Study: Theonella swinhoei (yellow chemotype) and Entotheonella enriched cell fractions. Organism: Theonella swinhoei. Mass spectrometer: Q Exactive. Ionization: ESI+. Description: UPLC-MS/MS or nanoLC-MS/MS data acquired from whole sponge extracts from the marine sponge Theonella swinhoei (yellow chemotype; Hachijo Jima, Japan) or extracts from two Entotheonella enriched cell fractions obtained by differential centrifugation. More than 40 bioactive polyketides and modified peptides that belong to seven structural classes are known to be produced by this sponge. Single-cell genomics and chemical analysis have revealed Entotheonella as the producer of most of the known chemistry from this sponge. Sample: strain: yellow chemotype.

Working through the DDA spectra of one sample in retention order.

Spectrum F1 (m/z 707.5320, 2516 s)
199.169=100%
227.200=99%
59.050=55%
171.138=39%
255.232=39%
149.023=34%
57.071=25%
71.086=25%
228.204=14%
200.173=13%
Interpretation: Ion formula C38H75O11+; adduct and structure open. Another ion of the same compound would help confirm this.
Peak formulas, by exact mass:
255.232 C16H31O2+
227.200 C14H27O2+
199.169 C12H23O2+
171.138 C10H19O2+
71.086 C5H11+
59.050 C3H7O+
57.071 C4H9+

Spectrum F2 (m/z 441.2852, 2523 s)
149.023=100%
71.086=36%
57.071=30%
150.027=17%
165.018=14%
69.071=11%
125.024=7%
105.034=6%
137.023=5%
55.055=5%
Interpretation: Ion formula C24H41O7+; adduct and structure open. Another ion of the same compound would help confirm this.
Peak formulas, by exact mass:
165.018 C8H5O4+
137.023 C7H5O3+
125.024 C6H5O3+
105.034 C7H5O+
71.086 C5H11+
69.071 C5H9+
57.071 C4H9+
55.055 C4H7+

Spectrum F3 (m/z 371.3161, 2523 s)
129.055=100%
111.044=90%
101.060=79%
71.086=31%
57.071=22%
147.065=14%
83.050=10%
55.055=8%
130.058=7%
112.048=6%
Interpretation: [M+H]+ of Di(2-ethylhexyl) adipate (C22H42O4); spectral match. CCCCC(CC)COC(=O)CCCCC(=O)OCC(CC)CCCC.
Peak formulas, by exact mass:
147.065 C6H11O4+
129.055 C6H9O3+
111.044 C6H7O2+
101.060 C5H9O2+
83.050 C5H7O+
71.086 C5H11+
57.071 C4H9+ from *CCCC
55.055 C4H7+

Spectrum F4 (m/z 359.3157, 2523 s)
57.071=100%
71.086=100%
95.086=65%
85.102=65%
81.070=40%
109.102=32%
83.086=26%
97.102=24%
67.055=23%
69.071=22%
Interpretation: [M+H]+ of MG 18:0, C21H42O4; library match, given at the level the spectrum supports. Branching and the place of the chain on the backbone are not determined.
Peak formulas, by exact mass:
109.102 C8H13+
97.102 C7H13+
95.086 C7H11+
85.102 C6H13+
83.086 C6H11+
81.070 C6H9+
71.086 C5H11+
69.071 C5H9+
67.055 C5H7+
57.071 C4H9+

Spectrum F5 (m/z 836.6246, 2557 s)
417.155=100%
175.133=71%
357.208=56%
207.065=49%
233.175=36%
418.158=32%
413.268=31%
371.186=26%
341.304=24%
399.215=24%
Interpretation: Not annotated.

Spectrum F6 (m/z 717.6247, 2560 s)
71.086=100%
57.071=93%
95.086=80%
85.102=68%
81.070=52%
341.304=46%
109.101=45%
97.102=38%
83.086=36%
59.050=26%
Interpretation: Ion formula C42H85O8+; adduct and structure open. Another ion of the same compound would help confirm this.
Peak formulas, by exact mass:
341.304 C21H41O3+
109.101 C8H13+
97.102 C7H13+
95.086 C7H11+
85.102 C6H13+
83.086 C6H11+
81.070 C6H9+
71.086 C5H11+
59.050 C3H7O+
57.071 C4H9+

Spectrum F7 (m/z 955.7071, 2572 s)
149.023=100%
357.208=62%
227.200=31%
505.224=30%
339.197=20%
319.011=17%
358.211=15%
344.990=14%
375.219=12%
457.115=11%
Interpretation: No confident match or formula.

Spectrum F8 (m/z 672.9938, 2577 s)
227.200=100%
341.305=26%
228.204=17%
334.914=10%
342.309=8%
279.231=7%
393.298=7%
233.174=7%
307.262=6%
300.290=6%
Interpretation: No annotation.

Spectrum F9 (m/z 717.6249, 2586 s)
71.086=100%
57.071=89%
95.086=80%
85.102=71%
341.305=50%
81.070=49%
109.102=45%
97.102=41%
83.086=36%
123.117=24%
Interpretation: Ion formula C42H85O8+; adduct and structure open. Another ion of the same compound would help confirm this.
Peak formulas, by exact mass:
341.305 C21H41O3+
123.117 C9H15+
109.102 C8H13+
97.102 C7H13+
95.086 C7H11+
85.102 C6H13+
83.086 C6H11+
81.070 C6H9+
71.086 C5H11+
57.071 C4H9+

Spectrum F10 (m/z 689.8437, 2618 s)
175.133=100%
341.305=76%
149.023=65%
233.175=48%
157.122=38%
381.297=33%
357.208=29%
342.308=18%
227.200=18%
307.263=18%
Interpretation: Unassigned.

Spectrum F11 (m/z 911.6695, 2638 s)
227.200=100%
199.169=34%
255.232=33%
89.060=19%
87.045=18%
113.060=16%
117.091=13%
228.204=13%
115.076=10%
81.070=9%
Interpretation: Ion formula C48H95O15+; adduct and structure open. Another ion of the same compound would help confirm this.
Peak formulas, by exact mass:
255.232 C16H31O2+
227.200 C14H27O2+
199.169 C12H23O2+
117.091 C6H13O2+
115.076 C6H11O2+
113.060 C6H9O2+
89.060 C4H9O2+
87.045 C4H7O2+
81.070 C6H9+

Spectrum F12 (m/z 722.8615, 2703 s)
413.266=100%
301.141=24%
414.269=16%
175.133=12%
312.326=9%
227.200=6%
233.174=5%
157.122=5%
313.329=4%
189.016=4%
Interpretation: Not annotated.

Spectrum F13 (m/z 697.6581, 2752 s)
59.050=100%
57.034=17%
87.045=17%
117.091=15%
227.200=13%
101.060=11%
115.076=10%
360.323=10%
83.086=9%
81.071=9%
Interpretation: Ion formula C44H86N2NaO2+; adduct and structure open. Another ion of the same compound would help confirm this.
Peak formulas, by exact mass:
360.323 C22H43NNaO+
227.200 C14H27O2+
117.091 C6H13O2+
115.076 C6H11O2+
101.060 C5H9O2+
87.045 C4H7O2+
83.086 C6H11+
81.071 C6H9+
59.050 C3H7O+
57.034 C3H5O+

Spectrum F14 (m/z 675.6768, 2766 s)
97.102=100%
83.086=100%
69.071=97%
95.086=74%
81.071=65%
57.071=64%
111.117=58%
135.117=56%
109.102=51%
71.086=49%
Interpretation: Ion formula C44H87N2O2+; adduct and structure open.
Peak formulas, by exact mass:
135.117 C10H15+
111.117 C8H15+
109.102 C8H13+
97.102 C7H13+
95.086 C7H11+
83.086 C6H11+
81.071 C6H9+
71.086 C5H11+
69.071 C5H9+
57.071 C4H9+

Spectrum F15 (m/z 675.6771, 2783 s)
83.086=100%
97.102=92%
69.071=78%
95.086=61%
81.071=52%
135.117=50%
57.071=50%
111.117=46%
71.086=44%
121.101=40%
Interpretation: Ion formula C44H87N2O2+; adduct and structure open.
Peak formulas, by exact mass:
135.117 C10H15+
121.101 C9H13+
111.117 C8H15+
97.102 C7H13+
95.086 C7H11+
83.086 C6H11+
81.071 C6H9+
71.086 C5H11+
69.071 C5H9+
57.071 C4H9+

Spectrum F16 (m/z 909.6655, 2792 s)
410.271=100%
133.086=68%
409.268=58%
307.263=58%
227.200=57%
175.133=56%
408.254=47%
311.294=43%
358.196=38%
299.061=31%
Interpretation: Unknown.

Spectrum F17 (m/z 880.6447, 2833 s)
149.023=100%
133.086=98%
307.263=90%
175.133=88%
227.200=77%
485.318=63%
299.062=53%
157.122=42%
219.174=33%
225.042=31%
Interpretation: No confident match or formula.

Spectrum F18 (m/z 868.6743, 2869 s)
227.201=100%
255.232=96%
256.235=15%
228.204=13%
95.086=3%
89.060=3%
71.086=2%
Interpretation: C46H94NO13+; most likely C46H90O13 as [M+NH4]+. No structure assigned. Likely class: Glycerolipids.
Chance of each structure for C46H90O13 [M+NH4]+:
CCCCCCCCCCCCCC(=O)OCCOCCOCCOCCOCCOCCOCCOCCOCCOCCOC(=O)CCCCCCCCCCC (in silico) (22%)
not listed (78%)
Peak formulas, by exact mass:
255.232 C16H31O2+
227.201 C14H27O2+

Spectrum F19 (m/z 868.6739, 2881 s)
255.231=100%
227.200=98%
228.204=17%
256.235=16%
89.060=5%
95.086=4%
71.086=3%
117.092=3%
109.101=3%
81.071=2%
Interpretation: C46H94NO13+; most likely C46H90O13 as [M+NH4]+. No structure assigned.
Chance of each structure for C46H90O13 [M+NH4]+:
CCCCCCCCCCCCCC(=O)OCCOCCOCCOCCOCCOCCOCCOCCOCCOCCOC(=O)CCCCCCCCCCC (in silico) (22%)
not listed (78%)
Peak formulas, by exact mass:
255.231 C16H31O2+
227.200 C14H27O2+
95.086 C7H11+

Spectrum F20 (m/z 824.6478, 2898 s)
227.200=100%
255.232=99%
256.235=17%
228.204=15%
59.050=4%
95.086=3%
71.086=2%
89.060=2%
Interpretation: C44H90NO12+; most likely C44H86O12 as [M+NH4]+. No structure assigned.
Chance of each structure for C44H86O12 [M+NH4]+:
CCCCCCCCCCCCCC(=O)OCCOCCOCCOCCOCCOCCOCCOCCOCCOC(=O)CCCCCCCCCCC (in silico) (21%)
not listed (79%)
Peak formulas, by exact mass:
255.232 C16H31O2+
227.200 C14H27O2+
59.050 C3H7O+

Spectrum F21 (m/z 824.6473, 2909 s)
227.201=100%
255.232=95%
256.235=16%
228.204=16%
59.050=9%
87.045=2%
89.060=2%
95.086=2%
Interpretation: C44H90NO12+; most likely C44H86O12 as [M+NH4]+. No structure assigned.
Chance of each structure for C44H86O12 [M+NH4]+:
CCCCCCCCCCCCCC(=O)OCCOCCOCCOCCOCCOCCOCCOCCOCCOC(=O)CCCCCCCCCCC (in silico) (21%)
not listed (79%)
Peak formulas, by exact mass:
255.232 C16H31O2+
227.201 C14H27O2+
59.050 C3H7O+

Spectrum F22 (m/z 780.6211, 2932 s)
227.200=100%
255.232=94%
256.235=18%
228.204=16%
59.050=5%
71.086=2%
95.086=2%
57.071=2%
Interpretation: C42H86NO11+; most likely C42H82O11 as [M+NH4]+. No structure assigned. Likely class: Glycerolipids.
Chance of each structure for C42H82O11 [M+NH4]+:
CCCCCCCCCCCCCC(=O)OCCOCCOCCOCCOCCOCCOCCOCCOC(=O)CCCCCCCCCCC (in silico) (21%)
not listed (79%)
Peak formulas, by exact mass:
255.232 C16H31O2+
227.200 C14H27O2+
59.050 C3H7O+

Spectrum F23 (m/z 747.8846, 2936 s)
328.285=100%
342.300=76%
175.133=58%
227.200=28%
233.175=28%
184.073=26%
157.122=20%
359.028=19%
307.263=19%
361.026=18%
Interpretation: No annotation.

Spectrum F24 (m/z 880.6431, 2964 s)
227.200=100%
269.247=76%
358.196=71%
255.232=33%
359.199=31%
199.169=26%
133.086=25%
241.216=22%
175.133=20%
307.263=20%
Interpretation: No confident match or formula.

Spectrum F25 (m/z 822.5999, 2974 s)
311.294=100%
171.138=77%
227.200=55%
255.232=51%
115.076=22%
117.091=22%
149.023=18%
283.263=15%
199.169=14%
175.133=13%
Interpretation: No annotation.

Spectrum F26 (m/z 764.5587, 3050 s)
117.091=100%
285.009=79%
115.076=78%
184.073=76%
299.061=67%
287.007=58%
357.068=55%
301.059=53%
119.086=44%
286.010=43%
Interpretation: Level 3: PC O-36:6 | C44H78NO7P | [M+H]+.
Peak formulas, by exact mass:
286.010 C10H9NO7P+
184.073 C5H15NO4P+
119.086 C9H11+
117.091 C6H13O2+
115.076 C6H11O2+

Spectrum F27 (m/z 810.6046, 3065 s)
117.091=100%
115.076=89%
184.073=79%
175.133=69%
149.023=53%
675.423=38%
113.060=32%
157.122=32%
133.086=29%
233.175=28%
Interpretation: phosphatidylcholine; PC 38:4; C46H84NO8P; [M+H]+.
Peak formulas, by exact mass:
233.175 C12H25O4+
184.073 C5H15NO4P+
175.133 C9H19O3+
157.122 C9H17O2+
117.091 C6H13O2+
115.076 C6H11O2+
113.060 C6H9O2+

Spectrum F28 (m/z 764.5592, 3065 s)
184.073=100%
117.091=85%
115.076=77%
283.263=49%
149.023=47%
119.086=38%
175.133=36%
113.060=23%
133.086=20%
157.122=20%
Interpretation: Lipid: PC O-36:6 (C44H78NO7P, [M+H]+).
Peak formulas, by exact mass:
283.263 C18H35O2+
184.073 C5H15NO4P+
175.133 C9H19O3+
157.122 C9H17O2+
119.086 C9H11+
117.091 C6H13O2+
115.076 C6H11O2+
113.060 C6H9O2+

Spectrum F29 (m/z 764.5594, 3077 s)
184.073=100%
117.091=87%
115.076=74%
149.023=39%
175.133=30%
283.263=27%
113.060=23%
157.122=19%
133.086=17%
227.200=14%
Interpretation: Level 3: PC O-36:6 | C44H78NO7P | [M+H]+. Only the total of carbons and double bonds is known.
Peak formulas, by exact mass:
283.263 C18H35O2+
227.200 C14H27O2+
184.073 C5H15NO4P+
175.133 C9H19O3+
157.122 C9H17O2+
117.091 C6H13O2+
115.076 C6H11O2+
113.060 C6H9O2+

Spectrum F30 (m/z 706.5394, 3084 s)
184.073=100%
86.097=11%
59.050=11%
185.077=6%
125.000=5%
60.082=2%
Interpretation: PC 30:0, C38H76NO8P, [M+H]+; phosphatidylcholine by its class-specific fragments. Sum composition; the individual chains are not resolved.
Peak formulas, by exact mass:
184.073 C5H15NO4P+
125.000 C2H6O4P+
86.097 C5H12N+
59.050 C3H7O+

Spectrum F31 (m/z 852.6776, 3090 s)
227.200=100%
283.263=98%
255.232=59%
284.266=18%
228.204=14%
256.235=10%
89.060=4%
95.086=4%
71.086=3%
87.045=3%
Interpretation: C46H94NO12+; most likely C46H90O12 as [M+NH4]+. No structure assigned.
Chance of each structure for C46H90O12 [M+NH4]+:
CCCCCCCCCCCCCCCC(=O)OCCOCCOCCOCCOCCOCCOCCOCCOCCOC(=O)CCCCCCCCCCC (48%)
CCCCCCCCCCCCCC(=O)OCCOCCOCCOCCOCCOCCOCCOCCOCCOC(=O)CCCCCCCCCCCCC (in silico) (6%)
not listed (46%)
Peak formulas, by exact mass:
283.263 C18H35O2+
255.232 C16H31O2+
227.200 C14H27O2+

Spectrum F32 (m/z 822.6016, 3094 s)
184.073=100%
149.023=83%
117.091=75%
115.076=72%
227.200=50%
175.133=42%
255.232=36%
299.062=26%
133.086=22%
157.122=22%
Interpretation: Level 4: C47H85NO8P+.
Peak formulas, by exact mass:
255.232 C16H31O2+
227.200 C14H27O2+
184.073 C5H15NO4P+
175.133 C9H19O3+
157.122 C9H17O2+
117.091 C6H13O2+
115.076 C6H11O2+

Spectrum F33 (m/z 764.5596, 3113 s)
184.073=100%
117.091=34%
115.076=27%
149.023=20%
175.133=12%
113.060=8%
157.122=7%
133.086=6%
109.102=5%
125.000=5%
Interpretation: [M+H]+ of PC O-36:6, C44H78NO7P (rule-based lipid annotation).
Peak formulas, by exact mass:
184.073 C5H15NO4P+
175.133 C9H19O3+
157.122 C9H17O2+
125.000 C2H6O4P+
117.091 C6H13O2+
115.076 C6H11O2+
113.060 C6H9O2+
109.102 C8H13+

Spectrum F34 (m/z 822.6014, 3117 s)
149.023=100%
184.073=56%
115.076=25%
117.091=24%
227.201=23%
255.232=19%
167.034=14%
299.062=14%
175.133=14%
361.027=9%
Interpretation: The ion is best explained as C47H85NO8P+.
Peak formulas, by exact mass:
255.232 C16H31O2+
227.201 C14H27O2+
184.073 C5H15NO4P+
175.133 C9H19O3+
167.034 C8H7O4+
117.091 C6H13O2+
115.076 C6H11O2+

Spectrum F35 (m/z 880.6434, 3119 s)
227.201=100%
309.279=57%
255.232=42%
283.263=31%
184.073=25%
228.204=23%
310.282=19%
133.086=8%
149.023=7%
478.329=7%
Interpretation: Not annotated.

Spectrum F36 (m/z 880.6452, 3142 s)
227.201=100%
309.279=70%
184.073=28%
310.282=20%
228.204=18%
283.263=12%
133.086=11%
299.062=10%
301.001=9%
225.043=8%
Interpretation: Unassigned.

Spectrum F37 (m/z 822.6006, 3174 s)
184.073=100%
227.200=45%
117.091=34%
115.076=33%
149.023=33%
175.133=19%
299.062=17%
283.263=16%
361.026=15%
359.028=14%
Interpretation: Ion formula C47H85NO8P+; adduct and structure open. Likely class: Glycerophospholipids.
Peak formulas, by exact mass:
283.263 C18H35O2+
227.200 C14H27O2+
184.073 C5H15NO4P+
175.133 C9H19O3+
117.091 C6H13O2+
115.076 C6H11O2+

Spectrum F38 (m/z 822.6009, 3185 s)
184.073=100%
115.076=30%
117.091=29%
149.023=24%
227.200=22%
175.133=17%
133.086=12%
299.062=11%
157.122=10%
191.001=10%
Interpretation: Ion formula C47H85NO8P+; adduct and structure open.
Peak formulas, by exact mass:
227.200 C14H27O2+
184.073 C5H15NO4P+
175.133 C9H19O3+
157.122 C9H17O2+
117.091 C6H13O2+
115.076 C6H11O2+
